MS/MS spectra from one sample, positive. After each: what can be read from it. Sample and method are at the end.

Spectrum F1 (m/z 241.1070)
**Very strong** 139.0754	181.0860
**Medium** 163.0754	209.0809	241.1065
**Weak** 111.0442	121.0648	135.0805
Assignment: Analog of Papyracillic acid A (C=C1C(C)C(C)(O)OC12OC(=O)C=C2OC); mass difference +14.0157, +CH2. Likely C12H16O5, observed as [M+H]+. Treat the relationship as a lead only. It comes off at 4.6 min.
Fragment ions: 111.0442 = C6H7O2+ | 121.0648 = C8H9O+ | 135.0805 = C9H11O+ | 139.0754 = C8H11O2+ | 163.0754 = C10H11O2+ (loss of C2H6O3) | 181.0860 = C10H13O3+ (loss of C2H4O2) | 209.0809 = C11H13O4+ (loss of CH4O) | 241.1065 = C12H17O5+ (precursor)

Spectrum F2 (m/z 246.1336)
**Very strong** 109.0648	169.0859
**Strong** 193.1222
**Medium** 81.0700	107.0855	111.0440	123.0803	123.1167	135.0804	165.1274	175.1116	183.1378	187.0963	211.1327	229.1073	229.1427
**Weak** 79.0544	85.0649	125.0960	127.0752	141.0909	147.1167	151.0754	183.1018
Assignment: C11H20NO5+; most likely C11H16O5 as [M+NH4]+. No structure assigned. It comes off at 5.2 min.
Fragment ions: 81.0700 = C6H9+ | 85.0649 = C5H9O+ | 107.0855 = C8H11+ | 109.0648 = C7H9O+ | 111.0440 = C6H7O2+ | 123.0803 = C8H11O+ | 123.1167 = C9H15+ | 127.0752 = C7H11O2+ | 135.0804 = C9H11O+ | 141.0909 = C8H13O2+ | 169.0859 = C9H13O3+ (loss of C2H7NO2) | 187.0963 = C9H15O4+ (loss of C2H5NO) | 229.1073 = C11H17O5+ (loss of NH3)

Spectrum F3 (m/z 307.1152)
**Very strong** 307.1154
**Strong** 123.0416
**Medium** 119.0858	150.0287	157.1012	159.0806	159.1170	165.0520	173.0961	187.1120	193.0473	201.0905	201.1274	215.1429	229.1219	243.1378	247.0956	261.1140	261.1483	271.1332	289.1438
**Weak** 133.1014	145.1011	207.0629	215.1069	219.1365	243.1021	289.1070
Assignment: C14H20NaO6+; most likely C14H20O6 as [M+Na]+. No structure assigned. It comes off at 5.9 min.
Fragment ions: 119.0858 = C9H11+ | 123.0416 = C5H8NaO2+ | 133.1014 = C10H13+ | 145.1011 = C11H13+ | 157.1012 = C12H13+ | 159.0806 = C11H11O+ | 159.1170 = C12H15+ | 165.0520 = C7H10NaO3+ | 173.0961 = C12H13O+ | 187.1120 = C13H15O+ | 193.0473 = C8H10NaO4+ | 201.0905 = C13H13O2+ | 207.0629 = C9H12NaO4+ | 215.1069 = C14H15O2+ (loss of H5NaO4) | 247.0956 = C14H15O4+ (loss of H5NaO2) | 307.1154 = C14H20NaO6+ (precursor)

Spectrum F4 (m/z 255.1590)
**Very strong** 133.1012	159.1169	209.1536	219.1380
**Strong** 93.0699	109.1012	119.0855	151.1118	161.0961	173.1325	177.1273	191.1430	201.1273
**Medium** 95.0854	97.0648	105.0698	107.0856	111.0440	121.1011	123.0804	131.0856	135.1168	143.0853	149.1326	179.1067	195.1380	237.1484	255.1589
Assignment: Level 3: related to the [M+H-H2O]+ ion of Dihydroartemisinin, CC1CCC2C(C)C(O)OC3OC4(C)CCC1C32OO4, with -C (-12.0000 Da). That gives C14H23O4+. The formula is firmer than the structure. It comes off at 6.2 min.
Fragment ions: 93.0699 = C7H9+ | 95.0854 = C7H11+ | 97.0648 = C6H9O+ | 105.0698 = C8H9+ | 107.0856 = C8H11+ | 109.1012 = C8H13+ | 119.0855 = C9H11+ | 121.1011 = C9H13+ | 123.0804 = C8H11O+ | 131.0856 = C10H11+ | 133.1012 = C10H13+ | 135.1168 = C10H15+ | 143.0853 = C11H11+ | 149.1326 = C11H17+ | 151.1118 = C10H15O+ | 159.1169 = C12H15+ (loss of C2H8O4) | 161.0961 = C11H13O+ (loss of C3H10O3) | 173.1325 = C13H17+ (loss of CH6O4) | 177.1273 = C12H17O+ (loss of C2H6O3) | 179.1067 = C11H15O2+ (loss of C3H8O2) | 191.1430 = C13H19O+ (loss of CH2O2 + H2O) | 195.1380 = C12H19O2+ (loss of C2H4O2) | 201.1273 = C14H17O+ (loss of 3 H2O) | 209.1536 = C13H21O2+ (loss of CH2O2) | 219.1380 = C14H19O2+ (loss of 2 H2O) | 237.1484 = C14H21O3+ (loss of H2O) | 255.1589 = C14H23O4+ (precursor)

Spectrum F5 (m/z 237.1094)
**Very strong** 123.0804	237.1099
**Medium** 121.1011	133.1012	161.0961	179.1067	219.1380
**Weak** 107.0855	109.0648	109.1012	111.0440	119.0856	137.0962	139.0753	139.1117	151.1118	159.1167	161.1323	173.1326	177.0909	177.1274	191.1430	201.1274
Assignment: C11H18NaO4+; most likely C11H18O4 as [M+Na]+. No structure assigned. Another ion of the same compound would help confirm this. It comes off at 6.6 min.
Fragment ions: 121.1011 = C9H13+ | 123.0804 = C8H11O+ | 133.1012 = C10H13+ | 137.0962 = C9H13O+ | 151.1118 = C10H15O+ (loss of CH3NaO3) | 161.0961 = C11H13O+ (loss of H5NaO3) | 179.1067 = C11H15O2+ (loss of H3NaO2) | 237.1099 = C11H18NaO4+ (precursor)

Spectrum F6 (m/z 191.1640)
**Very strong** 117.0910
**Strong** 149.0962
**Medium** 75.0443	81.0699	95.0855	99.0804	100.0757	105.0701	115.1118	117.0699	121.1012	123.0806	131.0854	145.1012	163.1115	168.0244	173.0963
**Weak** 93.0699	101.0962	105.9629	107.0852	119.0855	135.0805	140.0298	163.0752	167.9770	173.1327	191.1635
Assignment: C10H23O3+; most likely C10H22O3 as [M+H]+. No structure assigned. It comes off at 6.7 min.
Fragment ions: 75.0443 = C3H7O2+ | 81.0699 = C6H9+ | 95.0855 = C7H11+ (loss of C3H12O3) | 99.0804 = C6H11O+ (loss of C4H12O2) | 101.0962 = C6H13O+ (loss of C4H10O2) | 107.0852 = C8H11+ (loss of C2H12O3) | 115.1118 = C7H15O+ (loss of C3H8O2) | 117.0910 = C6H13O2+ (loss of C4H10O) | 121.1012 = C9H13+ (loss of CH10O3) | 191.1635 = C10H23O3+ (precursor)

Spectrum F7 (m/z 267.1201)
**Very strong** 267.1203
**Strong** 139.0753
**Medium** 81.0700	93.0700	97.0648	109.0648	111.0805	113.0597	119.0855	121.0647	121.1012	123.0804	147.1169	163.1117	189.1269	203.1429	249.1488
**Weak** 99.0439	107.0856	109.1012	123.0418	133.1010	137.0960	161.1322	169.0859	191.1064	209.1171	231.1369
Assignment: Ion formula C12H20NaO5+; adduct and structure open. Another ion of the same compound would help confirm this. It comes off at 7.0 min.
Fragment ions: 81.0700 = C6H9+ | 93.0700 = C7H9+ | 97.0648 = C6H9O+ | 99.0439 = C5H7O2+ | 107.0856 = C8H11+ | 109.0648 = C7H9O+ | 109.1012 = C8H13+ | 111.0805 = C7H11O+ | 113.0597 = C6H9O2+ | 119.0855 = C9H11+ | 121.0647 = C8H9O+ | 121.1012 = C9H13+ | 123.0418 = C5H8NaO2+ | 123.0804 = C8H11O+ | 133.1010 = C10H13+ | 137.0960 = C9H13O+ | 139.0753 = C8H11O2+ | 147.1169 = C11H15+ | 163.1117 = C11H15O+ | 169.0859 = C9H13O3+ (loss of C3H7NaO2) | 191.1064 = C12H15O2+ (loss of H5NaO3) | 209.1171 = C12H17O3+ (loss of H3NaO2) | 267.1203 = C12H20NaO5+ (precursor)

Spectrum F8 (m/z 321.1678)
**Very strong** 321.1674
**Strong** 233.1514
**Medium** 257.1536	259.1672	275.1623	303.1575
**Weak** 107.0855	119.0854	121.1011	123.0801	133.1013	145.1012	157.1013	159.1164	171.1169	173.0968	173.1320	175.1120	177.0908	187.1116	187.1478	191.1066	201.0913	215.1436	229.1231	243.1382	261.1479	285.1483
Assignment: C16H26NaO5+; most likely C16H26O5 as [M+Na]+. No structure assigned. It comes off at 7.2 min.
Fragment ions: 107.0855 = C8H11+ | 119.0854 = C9H11+ | 121.1011 = C9H13+ | 123.0801 = C8H11O+ | 133.1013 = C10H13+ | 145.1012 = C11H13+ | 157.1013 = C12H13+ | 159.1164 = C12H15+ | 171.1169 = C13H15+ | 173.0968 = C12H13O+ | 173.1320 = C13H17+ | 175.1120 = C12H15O+ | 177.0908 = C11H13O2+ | 187.1116 = C13H15O+ | 187.1478 = C14H19+ | 191.1066 = C12H15O2+ | 201.0913 = C13H13O2+ | 215.1436 = C15H19O+ | 229.1231 = C15H17O2+ (loss of CH9NaO3) | 233.1514 = C13H22NaO2+ (loss of C3H4O3) | 243.1382 = C16H19O2+ (loss of H7NaO3) | 259.1672 = C15H24NaO2+ (loss of CH2O3) | 261.1479 = C16H21O3+ (loss of H5NaO2) | 275.1623 = C15H24NaO3+ (loss of CH2O2) | 303.1575 = C16H24NaO4+ (loss of H2O) | 321.1674 = C16H26NaO5+ (precursor)
Structure candidates for C16H26O5 [M+Na]+, most likely first: 0.13 CC1CCC2(C)C(C)C(O)OC3OC4(C)CCC1C32OO4 | 0.07 CC1CCC2C(C)C(O)OC3OC4(C)CCC1C32COO4 | 0.03 CC1CCC2C(C)C(O)OC3OC4(C)CCCC1C32OO4 | 0.77 not listed

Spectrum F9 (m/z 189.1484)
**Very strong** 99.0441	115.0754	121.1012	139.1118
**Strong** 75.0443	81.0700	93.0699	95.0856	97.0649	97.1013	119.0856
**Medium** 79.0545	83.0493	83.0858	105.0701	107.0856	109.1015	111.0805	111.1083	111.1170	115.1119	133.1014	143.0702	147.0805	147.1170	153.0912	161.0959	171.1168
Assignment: C10H21O3+; most likely C10H20O3 as [M+H]+. No structure assigned. It comes off at 7.3 min.
Fragment ions: 75.0443 = C3H7O2+ | 79.0545 = C6H7+ | 81.0700 = C6H9+ | 83.0493 = C5H7O+ | 83.0858 = C6H11+ | 93.0699 = C7H9+ (loss of C3H12O3) | 95.0856 = C7H11+ (loss of C3H10O3) | 97.0649 = C6H9O+ (loss of C4H12O2) | 97.1013 = C7H13+ (loss of C3H8O3) | 99.0441 = C5H7O2+ (loss of C5H14O) | 105.0701 = C8H9+ (loss of C2H12O3) | 107.0856 = C8H11+ (loss of C2H10O3) | 109.1015 = C8H13+ (loss of C2H8O3) | 111.0805 = C7H11O+ (loss of C3H10O2) | 111.1170 = C8H15+ (loss of C2H6O3) | 115.0754 = C6H11O2+ (loss of C4H10O) | 115.1119 = C7H15O+ (loss of C3H6O2) | 119.0856 = C9H11+ (loss of CH10O3) | 121.1012 = C9H13+ (loss of CH8O3) | 139.1118 = C9H15O+ (loss of CH6O2)
Structure candidates for C10H20O3 [M+H]+, most likely first: 0.15 methyl (3r)-3-hydroxynonanoate, CCCCCCC(O)CC(=O)OC | 0.85 not listed

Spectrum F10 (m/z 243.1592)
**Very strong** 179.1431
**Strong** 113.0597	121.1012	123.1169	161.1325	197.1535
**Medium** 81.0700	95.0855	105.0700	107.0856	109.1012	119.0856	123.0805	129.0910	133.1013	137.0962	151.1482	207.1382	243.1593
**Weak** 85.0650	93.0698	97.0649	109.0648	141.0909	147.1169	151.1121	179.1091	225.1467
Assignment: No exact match. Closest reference: FA 12:2;O2 ([M+H]+ 229.1434), shifted by +14.0157 (+CH2). Formula C13H22O4, [M+H]+. Treat the relationship as a lead only. It comes off at 7.4 min.
Fragment ions: 81.0700 = C6H9+ | 85.0650 = C5H9O+ | 93.0698 = C7H9+ | 95.0855 = C7H11+ | 97.0649 = C6H9O+ | 105.0700 = C8H9+ | 107.0856 = C8H11+ | 109.0648 = C7H9O+ | 109.1012 = C8H13+ | 113.0597 = C6H9O2+ | 119.0856 = C9H11+ | 121.1012 = C9H13+ | 123.0805 = C8H11O+ | 123.1169 = C9H15+ | 133.1013 = C10H13+ | 137.0962 = C9H13O+ | 141.0909 = C8H13O2+ | 147.1169 = C11H15+ (loss of C2H8O4) | 151.1482 = C11H19+ (loss of C2H4O4) | 161.1325 = C12H17+ (loss of CH6O4) | 179.1431 = C12H19O+ (loss of CH2O2 + H2O) | 197.1535 = C12H21O2+ (loss of CH2O2) | 207.1382 = C13H19O2+ (loss of 2 H2O) | 243.1593 = C13H23O4+ (precursor)

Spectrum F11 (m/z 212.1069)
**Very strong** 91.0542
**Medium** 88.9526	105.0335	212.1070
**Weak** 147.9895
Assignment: Ion formula C14H14NO+; adduct and structure open. Likely class: Benzene and substituted derivatives. It comes off at 7.8 min.
Fragment ions: 91.0542 = C7H7+ | 105.0335 = C7H5O+ | 212.1070 = C14H14NO+ (precursor)

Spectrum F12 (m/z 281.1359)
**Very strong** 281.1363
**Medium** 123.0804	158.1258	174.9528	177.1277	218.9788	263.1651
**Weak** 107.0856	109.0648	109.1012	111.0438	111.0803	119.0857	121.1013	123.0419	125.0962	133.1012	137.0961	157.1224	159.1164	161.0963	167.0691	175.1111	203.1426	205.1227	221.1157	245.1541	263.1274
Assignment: Ion formula C13H22NaO5+; adduct and structure open. Another ion of the same compound would help confirm this. It comes off at 7.9 min.
Fragment ions: 107.0856 = C8H11+ | 109.0648 = C7H9O+ | 109.1012 = C8H13+ | 111.0438 = C6H7O2+ | 111.0803 = C7H11O+ | 119.0857 = C9H11+ | 121.1013 = C9H13+ | 123.0419 = C5H8NaO2+ | 123.0804 = C8H11O+ | 125.0962 = C8H13O+ | 133.1012 = C10H13+ | 137.0961 = C9H13O+ | 157.1224 = C9H17O2+ | 159.1164 = C12H15+ | 161.0963 = C11H13O+ | 175.1111 = C12H15O+ | 177.1277 = C12H17O+ | 205.1227 = C13H17O2+ (loss of H5NaO3) | 221.1157 = C11H18NaO3+ (loss of C2H4O2) | 281.1363 = C13H22NaO5+ (precursor)

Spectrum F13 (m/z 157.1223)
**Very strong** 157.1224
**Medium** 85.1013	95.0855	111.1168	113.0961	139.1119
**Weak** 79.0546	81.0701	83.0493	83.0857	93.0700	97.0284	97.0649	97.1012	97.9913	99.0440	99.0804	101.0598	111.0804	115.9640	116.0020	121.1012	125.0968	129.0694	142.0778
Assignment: C9H17O2+; most likely C9H16O2 as [M+H]+. No structure assigned. It comes off at 8.0 min.
Fragment ions: 79.0546 = C6H7+ (loss of C3H10O2) | 81.0701 = C6H9+ (loss of C3H8O2) | 83.0493 = C5H7O+ (loss of C4H10O) | 83.0857 = C6H11+ (loss of C3H6O2) | 85.1013 = C6H13+ (loss of C3H4O2) | 93.0700 = C7H9+ (loss of C2H8O2) | 95.0855 = C7H11+ (loss of C2H6O2) | 97.0649 = C6H9O+ (loss of C3H8O) | 97.1012 = C7H13+ (loss of C2H4O2) | 99.0440 = C5H7O2+ (loss of C4H10) | 99.0804 = C6H11O+ (loss of C3H6O) | 101.0598 = C5H9O2+ (loss of C4H8) | 111.0804 = C7H11O+ (loss of C2H6O) | 111.1168 = C8H15+ (loss of CH2O2) | 113.0961 = C7H13O+ (loss of C2H4O) | 121.1012 = C9H13+ (loss of 2 H2O) | 139.1119 = C9H15O+ (loss of H2O) | 157.1224 = C9H17O2+ (precursor)
Structure candidates for C9H16O2 [M+H]+, most likely first: 0.30 1-hydroxynon-1-en-3-one, CCCCCCC(=O)C=CO | 0.10 nonane-2,3-dione, CCCCCCC(=O)C(C)=O | 0.03 4-ethyl-4-methyl-3-oxohexanal, CCC(C)(CC)C(=O)CC=O | 0.57 not listed

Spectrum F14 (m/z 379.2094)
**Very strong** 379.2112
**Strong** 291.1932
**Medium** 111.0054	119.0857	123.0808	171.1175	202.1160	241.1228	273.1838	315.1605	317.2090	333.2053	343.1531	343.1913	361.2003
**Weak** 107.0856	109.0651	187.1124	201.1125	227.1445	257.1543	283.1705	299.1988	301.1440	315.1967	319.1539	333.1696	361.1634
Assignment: C19H32NaO6+; most likely C19H32O6 as [M+Na]+. No structure assigned. It comes off at 8.1 min.
Fragment ions: 107.0856 = C8H11+ | 109.0651 = C7H9O+ | 111.0054 = C3H4NaO3+ | 119.0857 = C9H11+ | 123.0808 = C8H11O+ | 171.1175 = C13H15+ | 187.1124 = C13H15O+ | 201.1125 = C10H17O4+ | 241.1228 = C16H17O2+ | 257.1543 = C17H21O2+ | 291.1932 = C16H28NaO3+ (loss of C3H4O3) | 299.1988 = C18H28NaO2+ (loss of CH4O4) | 317.2090 = C18H30NaO3+ (loss of CH2O3) | 379.2112 = C19H32NaO6+ (precursor)

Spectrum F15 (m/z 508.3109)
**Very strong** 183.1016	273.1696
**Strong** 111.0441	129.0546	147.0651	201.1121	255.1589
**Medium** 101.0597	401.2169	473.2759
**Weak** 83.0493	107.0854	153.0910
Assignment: C24H46NO10+; most likely C24H42O10 as [M+NH4]+. No structure assigned. It comes off at 8.5 min.
Fragment ions: 101.0597 = C5H9O2+ | 111.0441 = C6H7O2+ | 129.0546 = C6H9O3+ | 147.0651 = C6H11O4+ | 183.1016 = C10H15O3+ | 201.1121 = C10H17O4+ | 255.1589 = C14H23O4+ | 273.1696 = C14H25O5+ | 473.2759 = C24H41O9+ (loss of H2O + NH3)
Structure candidates for C24H42O10 [M+NH4]+, most likely first: 0.26 O=C(CCCCC(=O)OCCCCOC(=O)CCCCC(=O)OCCCCO)OCCCCO | 0.74 not listed

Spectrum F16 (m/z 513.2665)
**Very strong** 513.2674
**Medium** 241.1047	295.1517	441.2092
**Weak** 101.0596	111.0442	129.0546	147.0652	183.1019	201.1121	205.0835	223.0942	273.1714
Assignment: C24H42NaO10+; most likely C24H42O10 as [M+Na]+. No structure assigned. It comes off at 8.5 min.
Fragment ions: 101.0596 = C5H9O2+ | 111.0442 = C6H7O2+ | 129.0546 = C6H9O3+ | 147.0652 = C6H11O4+ | 183.1019 = C10H15O3+ | 201.1121 = C10H17O4+ | 205.0835 = C10H14NaO3+ | 223.0942 = C10H16NaO4+ | 241.1047 = C10H18NaO5+ | 295.1517 = C14H24NaO5+ | 441.2092 = C20H34NaO9+ (loss of C4H8O) | 513.2674 = C24H42NaO10+ (precursor)
Structure candidates for C24H42O10 [M+Na]+, most likely first: 0.14 O=C(CCCCC(=O)OCCCCOC(=O)CCCCC(=O)OCCCCO)OCCCCO | 0.86 not listed

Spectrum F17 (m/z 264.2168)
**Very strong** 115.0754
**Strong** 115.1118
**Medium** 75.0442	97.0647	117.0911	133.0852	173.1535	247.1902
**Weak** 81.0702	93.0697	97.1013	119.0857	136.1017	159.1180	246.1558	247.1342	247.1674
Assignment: C13H30NO4+; most likely C13H26O4 as [M+NH4]+. No structure assigned. It comes off at 8.6 min.
Fragment ions: 75.0442 = C3H7O2+ | 97.0647 = C6H9O+ | 115.0754 = C6H11O2+ | 115.1118 = C7H15O+ | 117.0911 = C6H13O2+ | 133.0852 = C6H13O3+ | 173.1535 = C10H21O2+ (loss of C3H9NO2) | 247.1902 = C13H27O4+ (loss of NH3)

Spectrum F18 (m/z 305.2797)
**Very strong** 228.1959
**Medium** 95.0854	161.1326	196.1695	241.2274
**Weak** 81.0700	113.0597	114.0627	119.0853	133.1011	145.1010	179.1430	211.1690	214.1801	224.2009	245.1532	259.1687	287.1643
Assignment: Ion formula C16H37N2O3+; adduct and structure open. Another ion of the same compound would help confirm this. It comes off at 8.6 min.
Fragment ions: 81.0700 = C6H9+ | 95.0854 = C7H11+ | 113.0597 = C6H9O2+ | 161.1326 = C12H17+ | 228.1959 = C13H26NO2+ (loss of C3H11NO) | 241.2274 = C14H29N2O+ (loss of C2H8O2)

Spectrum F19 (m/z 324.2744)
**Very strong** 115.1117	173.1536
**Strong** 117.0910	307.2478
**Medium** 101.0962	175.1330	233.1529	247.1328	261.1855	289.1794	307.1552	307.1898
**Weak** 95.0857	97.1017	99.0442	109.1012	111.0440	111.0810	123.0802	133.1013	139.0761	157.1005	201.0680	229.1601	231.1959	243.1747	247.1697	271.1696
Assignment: C16H38NO5+; most likely C16H34O5 as [M+NH4]+. No structure assigned. Likely class: Organooxygen compounds. It comes off at 9.1 min.
Fragment ions: 97.1017 = C7H13+ | 101.0962 = C6H13O+ | 111.0440 = C6H7O2+ | 115.1117 = C7H15O+ | 117.0910 = C6H13O2+ | 173.1536 = C10H21O2+ | 175.1330 = C9H19O3+ | 231.1959 = C13H27O3+ (loss of C3H11NO2) | 307.2478 = C16H35O5+ (loss of NH3)
Structure candidates for C16H34O5 [M+NH4]+, most likely first: 0.45 CCCCOCC(C)OCC(C)OCC(C)OCC(C)O | 0.16 3-[3-[3-(3-butoxypropoxy)propoxy]propoxy]propan-1-ol, CCCCOCCCOCCCOCCCOCCCO | 0.04 2-[2-[2-(2-butoxypropoxy)propoxy]propoxy]propan-1-ol, CCCCOC(C)COC(C)COC(C)COC(C)CO | 0.35 not listed

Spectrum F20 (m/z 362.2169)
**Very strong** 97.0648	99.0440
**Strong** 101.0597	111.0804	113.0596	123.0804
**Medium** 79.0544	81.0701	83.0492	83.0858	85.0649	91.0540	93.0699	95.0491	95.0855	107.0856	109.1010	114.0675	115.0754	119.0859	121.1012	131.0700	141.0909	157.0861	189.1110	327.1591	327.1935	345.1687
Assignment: C17H32NO7+; most likely C17H28O7 as [M+NH4]+. No structure assigned. It comes off at 9.4 min.
Fragment ions: 79.0544 = C6H7+ | 81.0701 = C6H9+ | 83.0492 = C5H7O+ | 83.0858 = C6H11+ | 85.0649 = C5H9O+ | 91.0540 = C7H7+ | 93.0699 = C7H9+ | 95.0491 = C6H7O+ | 95.0855 = C7H11+ | 97.0648 = C6H9O+ | 99.0440 = C5H7O2+ | 101.0597 = C5H9O2+ | 107.0856 = C8H11+ | 109.1010 = C8H13+ | 111.0804 = C7H11O+ | 113.0596 = C6H9O2+ | 115.0754 = C6H11O2+ | 119.0859 = C9H11+ | 121.1012 = C9H13+ | 123.0804 = C8H11O+ | 131.0700 = C6H11O3+ | 141.0909 = C8H13O2+ | 157.0861 = C8H13O3+

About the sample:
Source given for the study: environmental samples
MS platform: Q Exactive
Preparation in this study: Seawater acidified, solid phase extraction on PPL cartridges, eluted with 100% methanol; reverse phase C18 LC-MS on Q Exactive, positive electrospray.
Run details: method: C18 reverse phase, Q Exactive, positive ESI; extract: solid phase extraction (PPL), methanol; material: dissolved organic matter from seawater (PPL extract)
Data set: Lab ETNP 2017 and 2018
Keywords: DOM, marine metabolomes
